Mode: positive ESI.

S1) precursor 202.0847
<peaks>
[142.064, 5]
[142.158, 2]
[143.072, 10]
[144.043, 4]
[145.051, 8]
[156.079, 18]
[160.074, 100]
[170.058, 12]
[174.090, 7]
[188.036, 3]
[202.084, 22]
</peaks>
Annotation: Composition C12H12NO2+; not identified further. Likely class: Indoles and derivatives. Retention 3.3 min.
Peak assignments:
  202.084 C12H12NO2+ precursor
  174.090 C11H12NO+ (CO lost)
  170.058 C11H8NO+ (CH4O lost)
  160.074 C10H10NO+ (C2H2O lost)
  156.079 C11H10N+ (CH2O2 lost)
  142.064 C10H8N+ (C2H4O2 lost)

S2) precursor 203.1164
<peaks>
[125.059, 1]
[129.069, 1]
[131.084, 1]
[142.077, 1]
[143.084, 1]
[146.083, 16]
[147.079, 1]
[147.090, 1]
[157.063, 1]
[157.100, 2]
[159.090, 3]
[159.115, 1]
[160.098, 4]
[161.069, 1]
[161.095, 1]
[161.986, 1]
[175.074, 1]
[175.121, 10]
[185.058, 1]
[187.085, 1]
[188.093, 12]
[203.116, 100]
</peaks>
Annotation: Composition C12H15N2O+; not identified further. Retention 3.4 min.
Peak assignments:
  203.116 C12H15N2O+ precursor
  188.093 C11H12N2O+•
  187.085 C11H11N2O+ (CH4 lost)
  175.121 C11H15N2+ (CO lost)
  161.095 C11H13O+ (CH2N2 lost)
  161.069 C9H9N2O+ (C3H6 lost)
  160.098 C10H12N2+•
  159.090 C10H11N2+ (C2H4O lost)
  157.063 C11H9O+ (CH6N2 lost)
  147.090 C9H11N2+ (C3H4O lost)
  147.079 C10H11O+ (C2H4N2 lost)
  146.083 C9H10N2+•
  143.084 C11H11+ (CH4N2O lost)
  131.084 C10H11+ (C2H4N2O lost)
  129.069 C10H9+ (C2H6N2O lost)

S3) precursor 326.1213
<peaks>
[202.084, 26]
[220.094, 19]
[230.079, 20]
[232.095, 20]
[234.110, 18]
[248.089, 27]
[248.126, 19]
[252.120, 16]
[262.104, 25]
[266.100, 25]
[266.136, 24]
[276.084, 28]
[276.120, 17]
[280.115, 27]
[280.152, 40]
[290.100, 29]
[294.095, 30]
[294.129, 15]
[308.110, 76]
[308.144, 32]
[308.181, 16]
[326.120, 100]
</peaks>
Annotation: Composition C15H20NO7+; not identified further. Retention 3.1 min.
Peak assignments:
  326.120 C15H20NO7+ precursor
  308.110 C15H18NO6+ (H2O lost)
  294.095 C14H16NO6+ (CH4O lost)
  290.100 C15H16NO5+ (2 H2O lost)
  280.115 C14H18NO5+ (CH2O2 lost)
  276.084 C14H14NO5+ (CH6O2 lost)
  266.100 C13H16NO5+ (C2H4O2 lost)
  252.120 C13H18NO4+ (C2H2O3 lost)
  248.126 C14H18NO3+ (CH2O4 lost)
  248.089 C13H14NO4+ (C2H6O3 lost)
  234.110 C13H16NO3+ (C2H4O4 lost)
  232.095 C13H14NO3+ (C2H6O4 lost)
  230.079 C13H12NO3+ (C2H8O4 lost)
  220.094 C12H14NO3+
  202.084 C12H12NO2+

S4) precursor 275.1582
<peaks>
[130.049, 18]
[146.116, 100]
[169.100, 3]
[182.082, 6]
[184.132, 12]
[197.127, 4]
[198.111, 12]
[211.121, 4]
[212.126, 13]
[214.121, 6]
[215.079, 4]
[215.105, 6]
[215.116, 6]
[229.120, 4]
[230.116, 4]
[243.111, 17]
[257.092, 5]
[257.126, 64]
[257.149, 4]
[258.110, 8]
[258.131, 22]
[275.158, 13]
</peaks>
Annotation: Ion C12H23N2O5+, likely [M+H]+ of C12H22N2O5; structure open. Likely class: Carboxylic acids and derivatives. Retention 3.1 min.
Peak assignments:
  275.158 C12H23N2O5+ precursor
  212.126 C11H18NO3+ (CH5NO2 lost)
  198.111 C10H16NO3+ (C2H7NO2 lost)
  184.132 C10H18NO2+ (C2H5NO3 lost)
  146.116 C7H16NO2+
  130.049 C5H8NO3+

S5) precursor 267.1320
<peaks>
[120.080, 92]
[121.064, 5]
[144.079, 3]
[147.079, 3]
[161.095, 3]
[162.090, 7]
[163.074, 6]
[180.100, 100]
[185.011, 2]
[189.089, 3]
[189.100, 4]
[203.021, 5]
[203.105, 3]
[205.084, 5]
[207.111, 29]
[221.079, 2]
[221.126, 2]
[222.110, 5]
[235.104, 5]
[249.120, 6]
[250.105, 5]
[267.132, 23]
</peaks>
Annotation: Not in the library, but it fragments like 3-hydroxypentanoyl phenylalanine (CCC(O)CC(=O)NC(Cc1ccccc1)C(=O)O) offset by +0.9952 = +N -CH. Likely C13H18N2O4, observed as [M+H]+. The scaffold is a hypothesis. Retention 3.1 min.
Peak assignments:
  267.132 C13H19N2O4+ precursor
  207.111 C11H15N2O2+ (C2H4O2 lost)
  189.100 C11H13N2O+ (C2H6O3 lost)
  180.100 C10H14NO2+ (C3H5NO2 lost)
  163.074 C10H11O2+
  121.064 C8H9O+
  120.080 C8H10N+

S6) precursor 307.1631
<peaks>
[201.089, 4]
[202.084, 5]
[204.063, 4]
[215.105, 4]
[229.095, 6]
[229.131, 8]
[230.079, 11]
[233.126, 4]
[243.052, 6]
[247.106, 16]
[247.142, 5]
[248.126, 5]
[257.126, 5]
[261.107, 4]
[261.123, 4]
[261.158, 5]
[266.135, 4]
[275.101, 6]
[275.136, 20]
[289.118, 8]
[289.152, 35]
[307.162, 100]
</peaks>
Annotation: Ion C16H23N2O4+, likely [M+H]+ of C16H22N2O4; structure open. Retention 3.3 min.
Peak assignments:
  307.162 C16H23N2O4+ precursor
  289.152 C16H21N2O3+ (H2O lost)
  275.136 C15H19N2O3+ (CH4O lost)
  261.158 C15H21N2O2+ (CH2O2 lost)
  257.126 C15H17N2O2+ (CH6O2 lost)
  248.126 C14H18NO3+ (C2H5NO lost)
  247.142 C14H19N2O2+ (C2H4O2 lost)
  247.106 C13H15N2O3+ (C3H8O lost)
  233.126 C13H17N2O2+ (C3H6O2 lost)
  230.079 C13H12NO3+ (C3H11NO lost)
  229.131 C14H17N2O+ (C2H6O3 lost)
  229.095 C13H13N2O2+ (C3H10O2 lost)
  215.105 C14H15O2+ (C2H8N2O2 lost)
  204.063 C11H10NO3+
  202.084 C12H12NO2+
  201.089 C13H13O2+

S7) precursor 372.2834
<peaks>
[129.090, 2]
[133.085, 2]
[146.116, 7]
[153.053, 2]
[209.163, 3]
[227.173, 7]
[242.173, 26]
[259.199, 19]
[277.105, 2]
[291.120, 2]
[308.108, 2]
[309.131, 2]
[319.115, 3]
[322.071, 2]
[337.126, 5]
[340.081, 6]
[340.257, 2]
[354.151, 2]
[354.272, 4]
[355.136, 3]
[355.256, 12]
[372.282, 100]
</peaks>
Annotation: Ion C19H38N3O4+, likely [M+H]+ of C19H37N3O4; structure open. Retention 3.4 min.
Peak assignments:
  372.282 C19H38N3O4+ precursor
  355.256 C19H35N2O4+ (NH3 lost)
  354.272 C19H36N3O3+ (H2O lost)
  340.257 C18H34N3O3+ (CH4O lost)
  259.199 C13H27N2O3+
  242.173 C13H24NO3+
  227.173 C12H23N2O2+
  209.163 C12H21N2O+
  153.053 C8H9O3+
  146.116 C7H16NO2+
  129.090 C7H13O2+

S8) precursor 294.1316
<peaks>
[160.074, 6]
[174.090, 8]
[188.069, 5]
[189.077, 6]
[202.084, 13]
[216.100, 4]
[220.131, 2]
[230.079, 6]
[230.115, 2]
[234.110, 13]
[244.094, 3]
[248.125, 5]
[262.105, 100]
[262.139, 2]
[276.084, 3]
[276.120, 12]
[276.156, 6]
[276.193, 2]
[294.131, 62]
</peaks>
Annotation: Composition C15H20NO5+; not identified further. Retention 3.1 min.
Peak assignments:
  294.131 C15H20NO5+ precursor
  276.120 C15H18NO4+ (H2O lost)
  262.105 C14H16NO4+ (CH4O lost)
  248.125 C14H18NO3+ (CH2O2 lost)
  234.110 C13H16NO3+ (C2H4O2 lost)
  230.079 C13H12NO3+ (C2H8O2 lost)
  202.084 C12H12NO2+ (C3H8O3 lost)
  188.069 C11H10NO2+
  174.090 C11H12NO+
  160.074 C10H10NO+

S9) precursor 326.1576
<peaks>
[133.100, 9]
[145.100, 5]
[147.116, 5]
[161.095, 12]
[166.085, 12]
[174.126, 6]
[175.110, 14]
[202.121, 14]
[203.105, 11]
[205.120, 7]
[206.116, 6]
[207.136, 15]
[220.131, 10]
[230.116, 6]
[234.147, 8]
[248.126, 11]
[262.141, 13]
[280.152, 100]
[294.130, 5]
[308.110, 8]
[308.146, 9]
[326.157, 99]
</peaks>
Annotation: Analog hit: 3-Pyrrolidineacetic acid, 2-carboxy-4-[(1Z,3E,5R)-5-carboxy-1-methyl-1,3-hexadien-1-yl]-, (2S,3S,4S)- | CC(=CC=CC(C)C(=O)O)C1CNC(C(=O)O)C1CC(=O)O | [M+H]+ | delta +14.0157 | +CH2. Formula C16H23NO6, [M+H]+. Treat the relationship as a lead only. Retention 3.4 min.
Peak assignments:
  326.157 C16H24NO6+ precursor
  308.146 C16H22NO5+ (H2O lost)
  294.130 C15H20NO5+ (CH4O lost)
  280.152 C15H22NO4+ (CH2O2 lost)
  262.141 C15H20NO3+ (CH2O2 + H2O lost)
  248.126 C14H18NO3+ (C2H6O3 lost)
  234.147 C14H20NO2+ (C2H4O4 lost)
  230.116 C14H16NO2+ (C2H8O4 lost)
  220.131 C13H18NO2+
  207.136 C13H19O2+
  206.116 C12H16NO2+
  205.120 C13H17O2+
  203.105 C13H15O2+
  202.121 C13H16NO+
  175.110 C12H15O+
  174.126 C12H16N+
  166.085 C9H12NO2+
  161.095 C11H13O+
  147.116 C11H15+
  145.100 C11H13+
  133.100 C10H13+

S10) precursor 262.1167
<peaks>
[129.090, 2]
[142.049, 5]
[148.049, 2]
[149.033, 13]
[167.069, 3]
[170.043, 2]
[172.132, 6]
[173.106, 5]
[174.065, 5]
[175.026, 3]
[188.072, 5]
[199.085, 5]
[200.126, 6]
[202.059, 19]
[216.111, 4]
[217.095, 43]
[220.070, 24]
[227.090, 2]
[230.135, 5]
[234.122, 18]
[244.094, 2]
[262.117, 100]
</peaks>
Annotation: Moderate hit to Imazapyr, CC(C)C1(C)N=C(c2ncccc2C(=O)O)NC1=O; C13H15N3O3 as [M+H]+. The formula is firmer than the structure. Retention 3.3 min.
Peak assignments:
  262.117 C13H16N3O3+ precursor
  234.122 C12H16N3O2+ (CO lost)
  220.070 C10H10N3O3+ (C3H6 lost)
  217.095 C12H13N2O2+ (CH3NO lost)
  216.111 C12H14N3O+ (CH2O2 lost)
  202.059 C10H8N3O2+ (C3H8O lost)
  199.085 C12H11N2O+ (CH5NO2 lost)
  174.065 C9H8N3O+ (C4H8O2 lost)
  173.106 C11H13N2+ (C2H3NO3 lost)
  149.033 C7H5N2O2+
  148.049 C7H6N3O+

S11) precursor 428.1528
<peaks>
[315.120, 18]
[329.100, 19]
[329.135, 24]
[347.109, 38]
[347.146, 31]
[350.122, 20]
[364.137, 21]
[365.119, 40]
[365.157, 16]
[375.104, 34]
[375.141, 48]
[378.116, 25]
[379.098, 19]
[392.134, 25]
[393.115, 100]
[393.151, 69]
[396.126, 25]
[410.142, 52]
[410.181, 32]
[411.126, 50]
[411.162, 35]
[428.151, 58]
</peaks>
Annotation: Composition C19H26NO10+; not identified further. Retention 3.2 min.
Peak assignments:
  428.151 C19H26NO10+ precursor
  411.126 C19H23O10+ (NH3 lost)
  410.142 C19H24NO9+ (H2O lost)
  396.126 C18H22NO9+ (CH4O lost)
  393.115 C19H21O9+ (H2O + NH3 lost)
  379.098 C18H19O9+ (CH7NO lost)
  378.116 C18H20NO8+ (CH6O2 lost)
  375.104 C19H19O8+ (2 H2O + NH3 lost)
  365.119 C18H21O8+ (CH5NO2 lost)
  364.137 C18H22NO7+ (CH2O2 + H2O lost)
  347.109 C18H19O7+ (CH7NO3 lost)
  329.100 C18H17O6+ (CH9NO4 lost)
  315.120 C18H19O5+

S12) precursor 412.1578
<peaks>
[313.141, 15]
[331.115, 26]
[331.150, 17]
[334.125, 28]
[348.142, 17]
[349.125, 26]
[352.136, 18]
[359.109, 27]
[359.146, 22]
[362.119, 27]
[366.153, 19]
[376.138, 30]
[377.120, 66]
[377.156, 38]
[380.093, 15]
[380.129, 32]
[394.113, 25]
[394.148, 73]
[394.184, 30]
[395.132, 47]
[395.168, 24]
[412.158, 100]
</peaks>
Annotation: Composition C19H26NO9+; not identified further. Retention 3.4 min.
Peak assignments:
  412.158 C19H26NO9+ precursor
  394.148 C19H24NO8+ (H2O lost)
  377.120 C19H21O8+ (H2O + NH3 lost)
  362.119 C18H20NO7+ (CH6O2 lost)
  359.109 C19H19O7+ (2 H2O + NH3 lost)
  352.136 C17H22NO7+ (C2H4O2 lost)
  349.125 C18H21O7+ (CH5NO2 lost)
  348.142 C18H22NO6+ (CH2O2 + H2O lost)
  334.125 C17H20NO6+ (C2H6O3 lost)
  331.115 C18H19O6+ (CH7NO3 lost)

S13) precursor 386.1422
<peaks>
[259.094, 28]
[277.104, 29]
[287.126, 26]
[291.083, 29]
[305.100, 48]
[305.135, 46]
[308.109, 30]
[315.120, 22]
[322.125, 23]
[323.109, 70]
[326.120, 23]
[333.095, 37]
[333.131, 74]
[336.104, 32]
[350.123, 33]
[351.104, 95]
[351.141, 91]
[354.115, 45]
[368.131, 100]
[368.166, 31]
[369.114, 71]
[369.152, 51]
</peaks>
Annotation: Composition C17H24NO9+; not identified further. Retention 3.2 min.
Peak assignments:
  369.114 C17H21O9+ (NH3 lost)
  368.131 C17H22NO8+ (H2O lost)
  354.115 C16H20NO8+ (CH4O lost)
  351.104 C17H19O8+ (H2O + NH3 lost)
  336.104 C16H18NO7+ (CH6O2 lost)
  333.095 C17H17O7+ (2 H2O + NH3 lost)
  326.120 C15H20NO7+ (C2H4O2 lost)
  323.109 C16H19O7+ (CH5NO2 lost)
  322.125 C16H20NO6+ (CH2O2 + H2O lost)
  305.100 C16H17O6+ (CH7NO3 lost)
  291.083 C15H15O6+ (C2H9NO3 lost)
  277.104 C15H17O5+
  259.094 C15H15O4+

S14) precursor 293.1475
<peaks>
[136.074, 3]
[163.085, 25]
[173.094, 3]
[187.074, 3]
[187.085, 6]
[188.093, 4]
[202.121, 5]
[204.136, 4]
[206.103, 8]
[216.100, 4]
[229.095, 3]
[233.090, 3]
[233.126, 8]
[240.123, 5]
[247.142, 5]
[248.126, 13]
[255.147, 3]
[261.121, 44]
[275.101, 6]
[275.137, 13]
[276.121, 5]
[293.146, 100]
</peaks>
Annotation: Composition C15H21N2O4+; not identified further. Retention 3.0 min.
Peak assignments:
  293.146 C15H21N2O4+ precursor
  276.121 C15H18NO4+ (NH3 lost)
  275.137 C15H19N2O3+ (H2O lost)
  261.121 C14H17N2O3+ (CH4O lost)
  248.126 C14H18NO3+ (CH3NO lost)
  247.142 C14H19N2O2+ (CH2O2 lost)
  240.123 C15H16N2O+•
  233.126 C13H17N2O2+ (C2H4O2 lost)
  233.090 C12H13N2O3+ (C3H8O lost)
  229.095 C13H13N2O2+ (C2H8O2 lost)
  216.100 C13H14NO2+ (C2H7NO2 lost)
  206.103 C11H14N2O2+•
  204.136 C13H18NO+ (C2H3NO3 lost)
  202.121 C13H16NO+ (C2H5NO3 lost)
  187.085 C11H11N2O+
  187.074 C12H11O2+
  173.094 C12H13O+
  163.085 C9H11N2O+
  136.074 C8H10NO+

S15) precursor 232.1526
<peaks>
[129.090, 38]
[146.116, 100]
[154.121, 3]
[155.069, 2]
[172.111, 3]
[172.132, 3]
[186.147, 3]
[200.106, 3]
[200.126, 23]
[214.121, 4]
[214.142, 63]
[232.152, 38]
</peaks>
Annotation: Composition C11H22NO4+; not identified further. Retention 3.3 min.
Peak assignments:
  232.152 C11H22NO4+ precursor
  214.142 C11H20NO3+ (H2O lost)
  200.126 C10H18NO3+ (CH4O lost)
  146.116 C7H16NO2+ (C4H6O2 lost)
  129.090 C7H13O2+

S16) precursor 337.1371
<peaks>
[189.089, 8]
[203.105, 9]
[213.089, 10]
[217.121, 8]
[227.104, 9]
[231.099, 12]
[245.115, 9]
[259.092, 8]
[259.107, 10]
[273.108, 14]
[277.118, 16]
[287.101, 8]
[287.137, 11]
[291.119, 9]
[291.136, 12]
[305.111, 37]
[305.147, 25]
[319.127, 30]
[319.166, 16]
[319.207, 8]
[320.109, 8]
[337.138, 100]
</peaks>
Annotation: Ion formula probably C16H21N2O6+. Retention 3.1 min.
Peak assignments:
  337.138 C16H21N2O6+ precursor
  319.127 C16H19N2O5+ (H2O lost)
  305.111 C15H17N2O5+ (CH4O lost)
  287.101 C15H15N2O4+ (CH6O2 lost)
  245.115 C15H17O3+ (CH4N2O3 lost)
  231.099 C14H15O3+
  227.104 C15H15O2+
  217.121 C14H17O2+
  213.089 C14H13O2+
  203.105 C13H15O2+
  189.089 C12H13O2+

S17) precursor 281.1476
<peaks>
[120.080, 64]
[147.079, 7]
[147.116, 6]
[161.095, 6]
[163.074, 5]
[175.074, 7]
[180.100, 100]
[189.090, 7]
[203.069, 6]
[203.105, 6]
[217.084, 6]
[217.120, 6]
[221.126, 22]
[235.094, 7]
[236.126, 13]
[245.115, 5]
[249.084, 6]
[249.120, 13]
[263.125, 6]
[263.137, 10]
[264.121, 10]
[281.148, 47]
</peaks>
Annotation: Ion C14H21N2O4+, likely [M+H]+ of C14H20N2O4; structure open. Likely class: Carboxylic acids and derivatives. Retention 3.3 min.
Ranked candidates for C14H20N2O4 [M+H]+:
  COC(=O)C(Cc1ccccc1)NC(=O)C(N)C(C)O (in silico) (0.17)
  something else (0.83)
Peak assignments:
  281.148 C14H21N2O4+ precursor
  264.121 C14H18NO4+ (NH3 lost)
  263.137 C14H19N2O3+ (H2O lost)
  236.126 C13H18NO3+ (CH3NO lost)
  235.094 C13H15O4+ (CH6N2 lost)
  221.126 C12H17N2O2+ (C2H4O2 lost)
  217.084 C13H13O3+ (CH8N2O lost)
  203.105 C13H15O2+ (CH6N2O2 lost)
  203.069 C12H11O3+ (C2H10N2O lost)
  189.090 C12H13O2+ (C2H8N2O2 lost)
  180.100 C10H14NO2+
  175.074 C11H11O2+
  163.074 C10H11O2+
  161.095 C11H13O+
  147.116 C11H15+
  147.079 C10H11O+
  120.080 C8H10N+

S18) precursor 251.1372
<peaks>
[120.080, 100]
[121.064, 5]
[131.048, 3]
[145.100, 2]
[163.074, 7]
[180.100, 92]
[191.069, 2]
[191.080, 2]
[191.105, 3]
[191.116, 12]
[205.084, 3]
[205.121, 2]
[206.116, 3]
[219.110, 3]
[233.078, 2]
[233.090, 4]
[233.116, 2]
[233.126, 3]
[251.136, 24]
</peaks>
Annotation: Composition C13H19N2O3+; not identified further. Likely class: Carboxylic acids and derivatives. Retention 3.3 min.
Peak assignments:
  251.136 C13H19N2O3+ precursor
  191.116 C11H15N2O+ (C2H4O2 lost)
  180.100 C10H14NO2+ (C3H5NO lost)
  163.074 C10H11O2+ (C3H8N2O lost)
  121.064 C8H9O+
  120.080 C8H10N+

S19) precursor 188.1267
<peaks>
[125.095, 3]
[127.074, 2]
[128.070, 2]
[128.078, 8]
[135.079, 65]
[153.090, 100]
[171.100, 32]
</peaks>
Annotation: Ion C9H18NO3+, likely [M+NH4]+ of C9H14O3; structure open. Likely class: Lactones. Retention 3.2 min.
Ranked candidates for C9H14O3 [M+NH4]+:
  5-(4-oxopentyl)oxolan-2-one, CC(=O)CCCC1CCC(=O)O1 (0.22)
  6-(3-oxobutyl)oxan-2-one, CC(=O)CCC1CCCC(=O)O1 (0.04)
  something else (0.74)
Peak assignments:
  171.100 C9H15O3+ (NH3 lost)
  153.090 C9H13O2+ (H2O + NH3 lost)
  135.079 C9H11O+ (2 H2O + NH3 lost)

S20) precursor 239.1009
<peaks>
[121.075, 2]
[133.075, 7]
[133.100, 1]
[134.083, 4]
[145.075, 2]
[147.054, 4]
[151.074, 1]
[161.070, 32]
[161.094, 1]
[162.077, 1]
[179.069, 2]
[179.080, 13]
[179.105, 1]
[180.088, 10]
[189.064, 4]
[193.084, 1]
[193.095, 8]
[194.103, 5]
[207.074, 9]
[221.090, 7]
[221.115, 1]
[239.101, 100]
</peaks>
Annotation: Composition C11H15N2O4+; not identified further. Retention 3.5 min.
Peak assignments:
  239.101 C11H15N2O4+ precursor
  221.090 C11H13N2O3+ (H2O lost)
  207.074 C10H11N2O3+ (CH4O lost)
  194.103 C10H14N2O2+•
  193.095 C10H13N2O2+ (CH2O2 lost)
  189.064 C10H9N2O2+ (CH6O2 lost)
  180.088 C9H12N2O2+•
  179.080 C9H11N2O2+ (C2H4O2 lost)
  179.069 C10H11O3+ (CH4N2O lost)
  161.070 C9H9N2O+ (C2H6O3 lost)
  147.054 C8H7N2O+ (C3H8O3 lost)
  145.075 C9H9N2+ (C2H6O4 lost)
  134.083 C8H10N2+•
  133.075 C8H9N2+
  121.075 C7H9N2+

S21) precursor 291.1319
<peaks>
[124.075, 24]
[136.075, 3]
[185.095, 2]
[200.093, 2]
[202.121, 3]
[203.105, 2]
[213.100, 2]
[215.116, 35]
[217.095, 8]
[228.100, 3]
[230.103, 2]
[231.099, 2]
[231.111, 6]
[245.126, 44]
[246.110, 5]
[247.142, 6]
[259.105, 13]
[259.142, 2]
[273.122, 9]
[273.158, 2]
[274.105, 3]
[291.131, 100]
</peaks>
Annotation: Composition C15H19N2O4+; not identified further. Retention 3.1 min.
Peak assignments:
  291.131 C15H19N2O4+ precursor
  274.105 C15H16NO4+ (NH3 lost)
  273.122 C15H17N2O3+ (H2O lost)
  259.105 C14H15N2O3+ (CH4O lost)
  247.142 C14H19N2O2+ (CO2 lost)
  246.110 C14H16NO3+ (CH3NO lost)
  245.126 C14H17N2O2+ (CH2O2 lost)
  231.111 C13H15N2O2+ (C2H4O2 lost)
  231.099 C14H15O3+ (CH4N2O lost)
  228.100 C14H14NO2+ (CH5NO2 lost)
  217.095 C12H13N2O2+ (C3H6O2 lost)
  215.116 C13H15N2O+ (C2H4O3 lost)
  213.100 C13H13N2O+ (C2H6O3 lost)
  203.105 C13H15O2+ (C2H4N2O2 lost)
  202.121 C13H16NO+ (C2H3NO3 lost)
  185.095 C13H13O+
  136.075 C8H10NO+
  124.075 C7H10NO+

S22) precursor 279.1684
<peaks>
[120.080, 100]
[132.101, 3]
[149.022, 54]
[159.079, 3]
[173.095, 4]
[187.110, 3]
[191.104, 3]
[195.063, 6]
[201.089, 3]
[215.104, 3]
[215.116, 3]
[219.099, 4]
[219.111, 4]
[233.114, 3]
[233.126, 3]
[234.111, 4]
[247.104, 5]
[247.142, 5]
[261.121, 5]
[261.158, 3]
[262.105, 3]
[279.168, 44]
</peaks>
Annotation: Ion C15H23N2O3+, likely [M+H]+ of C15H22N2O3; structure open. Likely class: Carboxylic acids and derivatives. Retention 3.5 min.
Peak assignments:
  279.168 C15H23N2O3+ precursor
  247.142 C14H19N2O2+ (CH4O lost)
  234.111 C13H16NO3+ (C2H7N lost)
  173.095 C12H13O+
  149.022 C8H5O3+
  120.080 C8H10N+

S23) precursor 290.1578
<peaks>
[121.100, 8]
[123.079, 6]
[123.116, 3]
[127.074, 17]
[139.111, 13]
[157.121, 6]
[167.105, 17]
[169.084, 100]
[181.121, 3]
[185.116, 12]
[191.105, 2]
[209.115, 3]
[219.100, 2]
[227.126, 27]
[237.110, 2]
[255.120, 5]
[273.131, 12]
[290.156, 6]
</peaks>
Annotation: Composition C13H24NO6+; not identified further. Retention 3.2 min.
Peak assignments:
  290.156 C13H24NO6+ precursor
  273.131 C13H21O6+ (NH3 lost)
  255.120 C13H19O5+ (H2O + NH3 lost)
  227.126 C12H19O4+ (CH5NO2 lost)
  185.116 C10H17O3+
  169.084 C9H13O3+
  167.105 C10H15O2+
  157.121 C9H17O2+
  139.111 C9H15O+
  127.074 C7H11O2+
  123.079 C8H11O+
  121.100 C9H13+

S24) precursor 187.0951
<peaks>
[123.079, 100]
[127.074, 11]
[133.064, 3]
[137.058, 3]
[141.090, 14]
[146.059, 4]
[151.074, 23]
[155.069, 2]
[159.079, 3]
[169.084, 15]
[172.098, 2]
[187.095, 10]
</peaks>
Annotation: Composition C9H15O4+; not identified further. Retention 3.3 min.
Peak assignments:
  187.095 C9H15O4+ precursor
  169.084 C9H13O3+ (H2O lost)
  151.074 C9H11O2+ (2 H2O lost)
  141.090 C8H13O2+ (CH2O2 lost)
  127.074 C7H11O2+ (C2H4O2 lost)
  123.079 C8H11O+ (CH2O2 + H2O lost)

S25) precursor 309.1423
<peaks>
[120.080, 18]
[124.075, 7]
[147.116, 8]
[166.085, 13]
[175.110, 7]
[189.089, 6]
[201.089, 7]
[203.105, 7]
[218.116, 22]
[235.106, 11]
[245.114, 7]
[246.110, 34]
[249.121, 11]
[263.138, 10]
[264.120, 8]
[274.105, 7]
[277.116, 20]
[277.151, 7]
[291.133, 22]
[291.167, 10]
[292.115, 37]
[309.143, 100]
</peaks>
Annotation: Composition C15H21N2O5+; not identified further. Retention 3.1 min.
Peak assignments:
  309.143 C15H21N2O5+ precursor
  292.115 C15H18NO5+ (NH3 lost)
  277.116 C14H17N2O4+ (CH4O lost)
  274.105 C15H16NO4+ (H2O + NH3 lost)
  264.120 C14H18NO4+ (CH3NO lost)
  249.121 C13H17N2O3+ (C2H4O2 lost)
  246.110 C14H16NO3+ (CH5NO2 lost)
  235.106 C12H15N2O3+ (C3H6O2 lost)
  218.116 C13H16NO2+ (C2H5NO3 lost)
  203.105 C13H15O2+
  201.089 C13H13O2+
  189.089 C12H13O2+
  175.110 C12H15O+
  166.085 C9H12NO2+
  147.116 C11H15+
  124.075 C7H10NO+
  120.080 C8H10N+

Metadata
Listed for the study as a whole: Synechococcus, environmental samples
Acquired on: Orbitrap Fusion
Preparation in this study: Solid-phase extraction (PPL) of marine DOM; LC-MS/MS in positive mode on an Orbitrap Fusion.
Material: algal extract diluted in marine DOM
Method: positive mode MS2, Orbitrap Fusion
Study: DOM Interlab-LCMS 2021 - lab20
Tags: DOM, Inter-Lab study
